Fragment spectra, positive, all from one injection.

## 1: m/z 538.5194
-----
* 123.117,4
* 110.104,6
* 109.101,15 [C8H13+]
* 97.101,7 [C7H13+]
* 96.089,11
* 95.086,49 [C7H11+]
* 93.070,2
* 86.105,4
* 85.101,27 [C6H13+]
* 84.089,4
* 83.085,18 [C6H11+]
* 82.073,12
* 81.070,47 [C6H9+]
* 72.089,11
* 71.086,61 [C5H11+]
* 70.073,5
* 69.070,28 [C5H9+]
* 68.058,5
* 67.054,35 [C5H7+]
* 58.074,13
* 57.070,100 [C4H9+]
* 56.058,4
* 55.055,20 [C4H7+]
* 53.003,5 [C3HO+]
-----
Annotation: Composition C34H68NO3+; not identified further. Retention time: 8.7 min.

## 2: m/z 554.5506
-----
* 432.508,2
* 419.977,2
* 282.315,7 [C19H40N+]
* 268.300,100 [C18H38N+]
* 111.117,7 [C8H15+]
* 97.101,19 [C7H13+]
* 91.114,2
* 88.039,3
* 86.060,2
* 85.101,4
* 83.085,28 [C6H11+]
* 81.070,8 [C6H9+]
* 76.039,2
* 71.086,14 [C5H11+]
* 69.070,41 [C5H9+]
* 67.055,3
* 64.978,10
* 57.070,23 [C4H9+]
* 55.055,29 [C4H7+]
-----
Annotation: Composition C35H72NO3+; not identified further. Retention time: 8.7 min.

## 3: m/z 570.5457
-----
* 403.185,5
* 327.057,8
* 311.062,8
* 299.026,6
* 283.030,21
* 269.014,9
* 266.284,7 [C18H36N+]
* 135.117,9 [C10H15+]
* 121.101,8 [C9H13+]
* 111.116,7 [C8H15+]
* 111.080,5 [C7H11O+]
* 109.101,8 [C8H13+]
* 107.086,8 [C8H11+]
* 97.101,32 [C7H13+]
* 95.086,46 [C7H11+]
* 93.070,9 [C7H9+]
* 85.101,7 [C6H13+]
* 83.085,42 [C6H11+]
* 81.070,46 [C6H9+]
* 79.054,10 [C6H7+]
* 77.043,7
* 76.039,100 [C2H6NO2+]
* 71.086,17 [C5H11+]
* 69.070,54 [C5H9+]
* 67.054,33 [C5H7+]
* 60.045,24 [C2H6NO+]
* 57.070,22 [C4H9+]
* 55.055,26 [C4H7+]
-----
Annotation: Composition C35H72NO4+; not identified further. Likely class: Sphingolipids. Retention time: 8.7 min.

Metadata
Species named by the depositors: Bacteroidetes
MS platform: Q Exactive
Preparation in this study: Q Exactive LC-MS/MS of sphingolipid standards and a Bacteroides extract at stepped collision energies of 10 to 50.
Method: MS/MS collision energy 50
Genotype: wild type
Title: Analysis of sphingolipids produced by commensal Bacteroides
Tags: sphingolipids, bacteria, Bacteroides, microbiome, ceramides
